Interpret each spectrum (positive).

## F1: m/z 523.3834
101.0597:0.18 = C5H9O2+;109.0646:0.10 = C7H9O+;111.0804:0.12 = C7H11O+;113.0596:0.18 = C6H9O2+;115.0753:0.71 = C6H11O2+;117.0910:0.24 = C6H13O2+;123.0415:0.08;123.0803:0.29 = C8H11O+;157.1224:1.00 = C9H17O2+;176.9921:0.29;195.0027:0.32;369.2609:0.11;431.2163:0.23;449.2272:0.11
The ion is C27H55O9+. Another ion of the same compound would help confirm this. (p = 0.93). Elutes at 423 s.

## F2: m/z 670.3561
123.0415:0.06 = C5H8NaO2+;343.2848:0.04 = C20H39O4+;344.2877:0.03;353.2452:0.04 = C22H34NaO2+;383.2557:0.04 = C23H36NaO3+;439.2460:0.06;443.2763:0.10 = C25H40NaO5+;469.2560:0.23;494.2871:0.05 = C28H41NNaO5+;512.2980:0.15;542.3087:0.09;582.3763:0.05;626.3650:0.10 = C34H53NNaO8+ (CO2 lost);670.3558:1.00 = precursor
Ion C35H53NNaO10+, likely [M+Na]+ of C35H53NO10; structure open. (p = 0.94). Elutes at 453 s.

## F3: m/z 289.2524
107.0855:0.49 = C8H11+;109.1011:0.88 = C8H13+;121.1011:0.50 = C9H13+;123.1167:0.54 = C9H15+;133.1011:0.29 = C10H13+;135.1167:0.51 = C10H15+;147.1167:0.35 = C11H15+;149.1324:0.63 = C11H17+;161.1323:0.45 = C12H17+;163.1480:0.54 = C12H19+;175.1480:0.33 = C13H19+;215.1795:0.28 = C16H23+ (C4H10O lost);271.2418:0.71 = C20H31+ (H2O lost);289.2523:1.00 = precursor
The ion is C20H33O+. (p = 1.00). Elutes at 446 s.

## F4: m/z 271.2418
109.1011:0.17 = C8H13+;121.1011:0.10 = C9H13+;123.1167:0.11 = C9H15+;135.1167:0.09 = C10H15+;147.1167:0.25 = C11H15+;149.1325:0.12 = C11H17+;159.1168:0.08 = C12H15+;161.1324:0.17 = C12H17+;163.1480:0.11 = C12H19+;175.1480:0.14 = C13H19+ (C7H12 lost);189.1636:0.13 = C14H21+ (C6H10 lost);201.1635:0.17 = C15H21+ (C5H10 lost);215.1793:0.19 = C16H23+ (C4H8 lost);271.2418:1.00 = precursor
The ion is C20H31+. (p = 1.00). Elutes at 441 s.

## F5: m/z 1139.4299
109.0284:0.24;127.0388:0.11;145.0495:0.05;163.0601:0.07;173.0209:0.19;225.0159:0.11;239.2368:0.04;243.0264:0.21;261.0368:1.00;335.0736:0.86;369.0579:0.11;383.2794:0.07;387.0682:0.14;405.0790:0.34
No confident match or formula. Elutes at 420 s.

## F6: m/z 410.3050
105.0699:0.05 = C8H9+;107.0855:0.16 = C8H11+;109.1012:0.19 = C8H13+;120.0444:1.00 = C7H6NO+;121.1011:0.24 = C9H13+;123.1167:0.10 = C9H15+;133.1012:0.06 = C10H13+;135.1168:0.11 = C10H15+;137.1325:0.05 = C10H17+;138.0549:0.70 = C7H8NO2+;147.1167:0.06 = C11H15+;149.1325:0.17 = C11H17+;161.1326:0.06 = C12H17+;163.1483:0.06 = C12H19+
Ion C27H40NO2+, likely [M+H]+ of C27H39NO2; structure open. Likely class: Prenol lipids. (p = 0.95). Elutes at 524 s.
Candidates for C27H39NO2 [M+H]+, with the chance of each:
  CC(C)=CCCC(C)=CCC(C=C(C)CCC=C(C)C)OC(=O)c1ccc(N)cc1, p=13%
  CC(C)=CCCC(C)=CCCC(C)=CCCC(C)=CCOC(=O)c1ccc(N)cc1, p=13%
  CC(C)=CCCC(C)=CCCC(C)=CCCC(C)=CCOC(=O)c1ccccc1N (in silico), p=11%
  CC(C)=CCCC(C)=CCCC(C)=CCCC(C)=CCOC(=O)Nc1ccccc1, p=9%
  not listed, p=54%

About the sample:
Species: Streptomyces sp.
MS platform: Q Exactive
Study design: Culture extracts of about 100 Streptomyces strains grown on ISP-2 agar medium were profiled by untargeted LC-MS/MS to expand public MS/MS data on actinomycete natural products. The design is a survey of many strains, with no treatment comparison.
Time: 14 days
Method: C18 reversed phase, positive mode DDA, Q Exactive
Material: culture extract
Medium: ISP-2 agar
Extract: methanol
Study: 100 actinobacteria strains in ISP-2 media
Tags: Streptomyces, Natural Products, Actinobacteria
